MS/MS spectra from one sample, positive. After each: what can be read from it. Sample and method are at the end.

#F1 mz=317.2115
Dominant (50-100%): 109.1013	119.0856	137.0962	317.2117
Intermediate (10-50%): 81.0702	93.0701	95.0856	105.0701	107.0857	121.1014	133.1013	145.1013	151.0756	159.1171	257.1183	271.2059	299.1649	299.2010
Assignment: Peaks explained: 299.2010 C20H27O2+, 137.0962 C9H13O+, 119.0856 C9H11+, 109.1013 C8H13+, 107.0857 C8H11+, 95.0856 C7H11+. C20H29O3+; most likely C20H28O3 as [M+H]+. No structure assigned. Estimated probability 0.76. Retention 9.5 min.
Structure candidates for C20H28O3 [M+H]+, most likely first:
- hydroxyretinoate, CC(C=CC1=C(C)C(O)CCC1(C)C)=CC=CC(C)=CC(=O)O: 18%
- CC(C=CC1=C(C)C(=O)C(O)CC1(C)C)=CC=CC(C)=CCO: 7%
- CC(C=CC=C(C)C=CC(=O)C1(C)CC(O)CC1(C)C)=CC=O: 5%
- CC(C=CC=C(C)C=CC12OC1(C)CC(O)CC2(C)C)=CC=O (in silico): 3%
- not listed: 67%

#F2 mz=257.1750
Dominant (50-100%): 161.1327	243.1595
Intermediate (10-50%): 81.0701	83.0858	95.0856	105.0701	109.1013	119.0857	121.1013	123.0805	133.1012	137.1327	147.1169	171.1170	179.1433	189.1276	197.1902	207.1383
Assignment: Main product ions: 243.1595 C13H23O4+, 161.1327 C12H17+. Composition C14H25O4+; not identified further. Estimated probability 1.00. Retention 9.6 min.

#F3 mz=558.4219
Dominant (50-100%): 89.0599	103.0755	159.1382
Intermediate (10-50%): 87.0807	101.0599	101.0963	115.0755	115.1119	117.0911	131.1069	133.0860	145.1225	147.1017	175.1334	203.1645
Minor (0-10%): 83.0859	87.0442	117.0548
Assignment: Main product ions: 159.1382 C9H19O2+, 103.0755 C5H11O2+. C27H60NO10+; most likely C27H56O10 as [M+NH4]+. No structure assigned. Likely class: Organooxygen compounds. Estimated probability 0.92. Retention 9.3 min.
Structure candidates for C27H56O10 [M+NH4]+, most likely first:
- CCCCCOCCOCCOCCOCCOCCOCCOCCOCCOCCOCCCC: 11%
- not listed: 89%

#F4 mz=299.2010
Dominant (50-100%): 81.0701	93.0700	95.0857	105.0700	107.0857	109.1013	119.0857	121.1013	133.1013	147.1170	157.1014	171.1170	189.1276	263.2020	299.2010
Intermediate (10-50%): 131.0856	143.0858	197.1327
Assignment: Fragment formulas: 171.1170 C13H15+, 119.0857 C9H11+, 109.1013 C8H13+, 107.0857 C8H11+, 95.0857 C7H11+, 81.0701 C6H9+. Composition C20H27O2+; not identified further. Estimated probability 1.00. Retention 9.9 min.
Structure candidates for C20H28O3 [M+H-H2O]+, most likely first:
- hydroxyretinoate, CC(C=CC1=C(C)C(O)CCC1(C)C)=CC=CC(C)=CC(=O)O: 16%
- CC(C)(O)c1ccc2c(c1)CCC1C(C)(C(=O)O)CCCC21C: 11%
- 5,6-epoxyretinoate, CC(C=CC12OC1(C)CCCC2(C)C)=CC=CC(C)=CC(=O)O: 8%
- 18-hydroxyretinoate, CC(C=CC1=C(CO)CCCC1(C)C)=CC=CC(C)=CC(=O)O: 4%
- 16-hydroxyretinoic acid, CC(C=CC1=C(C)CCCC1(C)CO)=CC=CC(C)=CC(=O)O: 4%
- not listed: 57%

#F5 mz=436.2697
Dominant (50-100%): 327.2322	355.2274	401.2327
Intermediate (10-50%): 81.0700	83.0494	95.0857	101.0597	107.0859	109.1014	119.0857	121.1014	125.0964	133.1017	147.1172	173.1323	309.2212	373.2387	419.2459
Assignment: Main product ions: 401.2327 C24H33O5+, 355.2274 C23H31O3+, 327.2322 C22H31O2+. C24H38NO6+; most likely C24H34O6 as [M+NH4]+. No structure assigned. Estimated probability 0.96. Retention 9.5 min.
Structure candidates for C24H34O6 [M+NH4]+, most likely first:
- CC(C)C1=CC23CCC4C(C)(C(=O)O)CCCC4(C)C2CC1C(C(=O)O)C3C(=O)O: 18%
- not listed: 82%

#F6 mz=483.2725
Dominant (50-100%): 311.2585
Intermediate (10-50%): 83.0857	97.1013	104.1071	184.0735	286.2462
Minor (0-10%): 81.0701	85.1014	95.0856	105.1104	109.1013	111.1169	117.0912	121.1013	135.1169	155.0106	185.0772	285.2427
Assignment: Main product ions: 311.2585 C19H35O3+, 111.1169 C8H15+, 97.1013 C7H13+, 95.0856 C7H11+, 83.0857 C6H11+, 81.0701 C6H9+. C22H44O9P+; most likely C22H43O9P as [M+H]+. No structure assigned. Estimated probability 0.94. Retention 10.0 min.

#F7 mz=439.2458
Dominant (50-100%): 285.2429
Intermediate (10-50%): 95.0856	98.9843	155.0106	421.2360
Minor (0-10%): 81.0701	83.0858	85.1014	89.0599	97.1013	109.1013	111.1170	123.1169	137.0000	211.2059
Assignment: Assigned ions: 421.2360 C20H38O7P+, 285.2429 C17H33O3+, 155.0106 C3H8O5P+, 98.9843 H4O4P+, 95.0856 C7H11+, 81.0701 C6H9+. Composition C20H40O8P+; not identified further. Likely class: Glycerophospholipids. Estimated probability 0.97. Retention 9.6 min.

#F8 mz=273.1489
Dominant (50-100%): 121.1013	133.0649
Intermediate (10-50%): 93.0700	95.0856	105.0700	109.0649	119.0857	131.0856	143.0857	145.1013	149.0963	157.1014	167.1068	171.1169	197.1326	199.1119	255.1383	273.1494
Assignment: Fragment formulas: 167.1068 C10H15O2+, 133.0649 C9H9O+, 121.1013 C9H13+, 105.0700 C8H9+. Composition C17H21O3+; not identified further. Estimated probability 0.99. Retention 9.5 min.

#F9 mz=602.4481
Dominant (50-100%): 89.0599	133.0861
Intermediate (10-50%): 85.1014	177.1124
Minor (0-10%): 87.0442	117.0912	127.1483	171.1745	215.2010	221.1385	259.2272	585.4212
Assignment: Fragments: 177.1124 C8H17O4+, 133.0861 C6H13O3+, 117.0912 C6H13O2+, 89.0599 C4H9O2+, 87.0442 C4H7O2+, 85.1014 C6H13+. Level 3: related to the [M+NH4]+ ion of Polidocanol, CCCCCCCCCCCCOCCOCCOCCOCCOCCOCCOCCOCCOCCO, with +O -CH2 (+1.9793 Da). Likely C29H60O11, observed as [M+NH4]+. The formula is firmer than the structure. Retention 10.0 min.

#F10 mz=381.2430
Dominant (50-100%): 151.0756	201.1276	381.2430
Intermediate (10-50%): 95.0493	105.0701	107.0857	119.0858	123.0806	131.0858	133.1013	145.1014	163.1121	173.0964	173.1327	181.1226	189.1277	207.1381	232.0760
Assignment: Main product ions: 201.1276 C14H17O+, 151.0756 C9H11O2+. Composition C25H33O3+; not identified further. Estimated probability 1.00. Retention 9.8 min.

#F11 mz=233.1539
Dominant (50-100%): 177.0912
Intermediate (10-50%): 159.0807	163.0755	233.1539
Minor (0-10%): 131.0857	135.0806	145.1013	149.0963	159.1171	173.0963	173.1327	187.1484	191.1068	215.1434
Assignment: Peaks explained: 177.0912 C11H13O2+, 163.0755 C10H11O2+, 159.0807 C11H11O+. Composition C15H21O2+; not identified further. Possibly formed in the source. Estimated probability 1.00. Retention 9.4 min.

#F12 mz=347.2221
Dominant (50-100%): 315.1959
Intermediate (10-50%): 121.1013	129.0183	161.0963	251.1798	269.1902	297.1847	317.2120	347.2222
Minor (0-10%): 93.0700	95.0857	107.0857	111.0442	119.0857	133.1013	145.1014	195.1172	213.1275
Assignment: Peaks explained: 315.1959 C20H27O3+, 297.1847 C20H25O2+, 269.1902 C19H25O+, 251.1798 C19H23+, 129.0183 C5H5O4+, 121.1013 C9H13+. C21H31O4+; most likely C21H30O4 as [M+H]+. No structure assigned. Estimated probability 0.94. Retention 9.6 min.

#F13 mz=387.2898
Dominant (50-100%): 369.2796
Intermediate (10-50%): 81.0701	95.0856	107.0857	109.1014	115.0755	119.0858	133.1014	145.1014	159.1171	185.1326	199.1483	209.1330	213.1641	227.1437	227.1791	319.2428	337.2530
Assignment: Assigned ions: 369.2796 C25H37O2+, 337.2530 C24H33O+, 227.1437 C16H19O+, 199.1483 C15H19+. Composition C25H39O3+; not identified further. Estimated probability 1.00. Retention 9.9 min.

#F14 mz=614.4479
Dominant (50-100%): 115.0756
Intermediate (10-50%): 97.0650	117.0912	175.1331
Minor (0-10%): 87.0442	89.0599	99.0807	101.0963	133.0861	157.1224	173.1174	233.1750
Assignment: Peaks explained: 233.1750 C12H25O4+, 175.1331 C9H19O3+, 117.0912 C6H13O2+, 115.0756 C6H11O2+, 99.0807 C6H11O+, 97.0650 C6H9O+. C30H64NO11+; most likely C30H60O11 as [M+NH4]+. No structure assigned. Estimated probability 0.95. Retention 9.3 min.
Structure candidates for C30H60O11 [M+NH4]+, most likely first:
- CC(O)COC(C)COC(C)COC(C)COC(C)COC(C)COC(C)COC(C)COC(C)COCC1CO1 (in silico): 14%
- CC(CO)OCC(C)OCC(C)OCC(C)OCC(C)OCC(C)OCC(C)OCC(C)OCC(C)OCC1CO1 (in silico): 3%
- not listed: 83%

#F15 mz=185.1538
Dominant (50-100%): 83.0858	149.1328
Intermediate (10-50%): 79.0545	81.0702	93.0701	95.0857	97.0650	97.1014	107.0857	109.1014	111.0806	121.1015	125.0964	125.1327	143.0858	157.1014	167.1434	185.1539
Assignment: Assigned ions: 167.1434 C11H19O+, 149.1328 C11H17+, 107.0857 C8H11+, 83.0858 C6H11+. Level 3: C11H20O2 | [M+H]+ | delta-Undecalactone or isomer | C(CCCCC)C1CCCC(=O)O1 Alternative with the same formula: gamma-Undecalactone (CCCCCCCC1CCC(=O)O1). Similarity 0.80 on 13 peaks. Retention 9.8 min.

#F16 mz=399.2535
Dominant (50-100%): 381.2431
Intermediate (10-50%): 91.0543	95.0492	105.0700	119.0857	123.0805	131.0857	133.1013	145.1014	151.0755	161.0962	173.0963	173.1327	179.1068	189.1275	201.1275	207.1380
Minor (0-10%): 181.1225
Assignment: Composition C25H35O4+; not identified further. Estimated probability 1.00. Retention 9.7 min.

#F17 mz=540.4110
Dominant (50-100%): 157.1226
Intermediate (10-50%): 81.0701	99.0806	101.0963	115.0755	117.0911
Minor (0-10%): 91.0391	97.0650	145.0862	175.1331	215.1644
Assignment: Fragments: 157.1226 C9H17O2+, 117.0911 C6H13O2+, 115.0755 C6H11O2+, 101.0963 C6H13O+, 99.0806 C6H11O+, 81.0701 C6H9+. C27H58NO9+; most likely C27H54O9 as [M+NH4]+. No structure assigned. Estimated probability 0.97. Retention 10.0 min.
Structure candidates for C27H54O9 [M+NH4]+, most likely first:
- C=CCOCC(C)OCC(C)OCC(C)OCC(C)OCC(C)OCC(C)OCC(C)OCC(C)O (in silico): 20%
- not listed: 80%

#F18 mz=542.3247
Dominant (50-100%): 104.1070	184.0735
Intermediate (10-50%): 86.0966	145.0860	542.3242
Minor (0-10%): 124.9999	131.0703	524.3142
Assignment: Fragment formulas: 184.0735 C5H15NO4P+, 104.1070 C5H14NO+. LPC 20:5, C28H48NO7P, [M+H]+; lysophosphatidylcholine by its class-specific fragments. Retention 9.8 min.

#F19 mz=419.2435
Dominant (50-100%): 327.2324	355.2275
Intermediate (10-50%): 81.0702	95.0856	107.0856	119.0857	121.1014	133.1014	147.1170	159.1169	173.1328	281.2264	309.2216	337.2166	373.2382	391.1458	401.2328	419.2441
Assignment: Fragments: 355.2275 C23H31O3+, 327.2324 C22H31O2+. Composition C24H35O6+; not identified further. Estimated probability 1.00. Retention 9.5 min.

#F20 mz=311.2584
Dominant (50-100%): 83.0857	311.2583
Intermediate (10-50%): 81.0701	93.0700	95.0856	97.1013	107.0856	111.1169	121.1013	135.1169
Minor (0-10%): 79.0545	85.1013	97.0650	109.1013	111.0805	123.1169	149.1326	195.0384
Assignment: Peaks explained: 121.1013 C9H13+, 111.1169 C8H15+, 97.1013 C7H13+, 95.0856 C7H11+, 83.0857 C6H11+, 81.0701 C6H9+. Composition C19H35O3+; not identified further. Estimated probability 1.00. Retention 10.0 min.

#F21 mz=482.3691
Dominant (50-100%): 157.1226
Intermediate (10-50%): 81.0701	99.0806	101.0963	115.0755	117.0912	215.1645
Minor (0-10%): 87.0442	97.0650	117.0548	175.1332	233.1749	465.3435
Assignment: Fragments: 157.1226 C9H17O2+, 117.0912 C6H13O2+, 115.0755 C6H11O2+, 99.0806 C6H11O+. C24H52NO8+; most likely C24H48O8 as [M+NH4]+. No structure assigned. Estimated probability 0.99. Retention 9.6 min.
Structure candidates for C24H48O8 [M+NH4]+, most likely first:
- C=CCOCC(C)OCC(C)OCC(C)OCC(C)OCC(C)OCC(C)OCC(C)O (in silico): 16%
- 1,5,9,13,17,21,25,29-octaoxacyclodotriacontane, C1COCCCOCCCOCCCOCCCOCCCOCCCOCCCOC1: 5%
- CCC(C)(C)C(=O)OCCCOCCCOCCCOCCCOCCCOCCCO: 5%
- not listed: 74%

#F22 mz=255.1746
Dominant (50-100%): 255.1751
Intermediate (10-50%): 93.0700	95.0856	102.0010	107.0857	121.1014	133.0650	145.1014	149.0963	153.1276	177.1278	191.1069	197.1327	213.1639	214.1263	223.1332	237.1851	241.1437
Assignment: Main product ions: 197.1327 C15H17+, 153.1276 C10H17O+, 121.1014 C9H13+, 95.0856 C7H11+. Composition C18H23O+; not identified further. Estimated probability 0.94. Retention 9.5 min.

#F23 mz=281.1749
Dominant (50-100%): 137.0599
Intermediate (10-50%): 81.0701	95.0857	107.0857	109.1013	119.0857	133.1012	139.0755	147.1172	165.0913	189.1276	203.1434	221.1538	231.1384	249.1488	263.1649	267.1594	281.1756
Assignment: Fragment formulas: 221.1538 C14H21O2+, 137.0599 C8H9O2+. C16H25O4+; most likely C16H24O4 as [M+H]+. No structure assigned. Estimated probability 0.90. Retention 9.3 min.

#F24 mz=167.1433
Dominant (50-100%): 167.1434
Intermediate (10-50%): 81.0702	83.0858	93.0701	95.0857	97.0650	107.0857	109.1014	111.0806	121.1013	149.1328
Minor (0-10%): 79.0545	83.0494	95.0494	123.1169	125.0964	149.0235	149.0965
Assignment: Main product ions: 149.1328 C11H17+, 121.1013 C9H13+, 111.0806 C7H11O+, 107.0857 C8H11+, 93.0701 C7H9+, 83.0858 C6H11+. Composition C11H19O+; not identified further. Estimated probability 1.00. Retention 9.8 min.

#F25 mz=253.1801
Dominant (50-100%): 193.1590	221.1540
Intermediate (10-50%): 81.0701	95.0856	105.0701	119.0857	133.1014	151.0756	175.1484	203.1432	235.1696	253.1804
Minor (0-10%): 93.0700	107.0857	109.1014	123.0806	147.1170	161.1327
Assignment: Peaks explained: 221.1540 C14H21O2+, 193.1590 C13H21O+, 175.1484 C13H19+, 119.0857 C9H11+. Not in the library, but it fragments like Methyl jasmonate (CCC=CCC1C(=O)CCC1CC(=O)OC) offset by +28.0313 = +C2H4. Ion C15H25O3+, neutral C15H24O3. Treat the relationship as a lead only. Retention 9.9 min.

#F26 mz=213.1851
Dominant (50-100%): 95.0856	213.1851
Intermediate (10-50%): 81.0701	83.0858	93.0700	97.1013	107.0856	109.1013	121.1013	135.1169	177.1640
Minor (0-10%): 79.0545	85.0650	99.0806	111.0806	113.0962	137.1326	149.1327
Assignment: Fragments: 177.1640 C13H21+, 135.1169 C10H15+, 107.0856 C8H11+, 95.0856 C7H11+, 83.0858 C6H11+, 81.0701 C6H9+. C13H25O2+; most likely C13H24O2 as [M+H]+. No structure assigned. Estimated probability 0.91. Retention 9.5 min.

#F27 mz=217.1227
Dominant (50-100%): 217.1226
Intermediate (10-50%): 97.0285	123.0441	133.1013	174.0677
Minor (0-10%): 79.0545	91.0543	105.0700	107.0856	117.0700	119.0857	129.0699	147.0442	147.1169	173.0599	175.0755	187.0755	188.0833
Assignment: Assigned ions: 133.1013 C10H13+, 123.0441 C7H7O2+, 97.0285 C5H5O2+. Composition C14H17O2+; not identified further. Estimated probability 1.00. Retention 9.8 min.

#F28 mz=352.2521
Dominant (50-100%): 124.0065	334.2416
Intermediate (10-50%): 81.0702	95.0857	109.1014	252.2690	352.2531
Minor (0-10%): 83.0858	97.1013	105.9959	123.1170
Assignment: Assigned ions: 334.2416 C17H36NO3S+, 252.2690 C17H34N+, 124.0065 C2H6NO3S+, 109.1014 C8H13+, 95.0857 C7H11+, 81.0702 C6H9+. C17H38NO4S+; most likely C17H37NO4S as [M+H]+. No structure assigned. Estimated probability 0.99. Retention 9.8 min.
Structure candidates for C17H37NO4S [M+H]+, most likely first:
- Capnine, CC(C)CCCCCCCCCCCC(O)C(N)CS(=O)(=O)O: 30%
- CCCCCCCCCCCCCCC(O)C(N)CS(=O)(=O)O (in silico): 8%
- not listed: 62%

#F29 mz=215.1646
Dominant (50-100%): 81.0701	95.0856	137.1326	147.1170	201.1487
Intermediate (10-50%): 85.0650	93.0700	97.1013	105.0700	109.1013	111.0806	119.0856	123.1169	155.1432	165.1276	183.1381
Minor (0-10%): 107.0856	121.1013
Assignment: Assigned ions: 137.1326 C10H17+, 81.0701 C6H9+. C12H23O3+; most likely C12H22O3 as [M+H]+. No structure assigned. Estimated probability 0.98. Retention 9.5 min.

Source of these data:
Source given for the study: environmental samples
Instrument: Q Exactive
Material: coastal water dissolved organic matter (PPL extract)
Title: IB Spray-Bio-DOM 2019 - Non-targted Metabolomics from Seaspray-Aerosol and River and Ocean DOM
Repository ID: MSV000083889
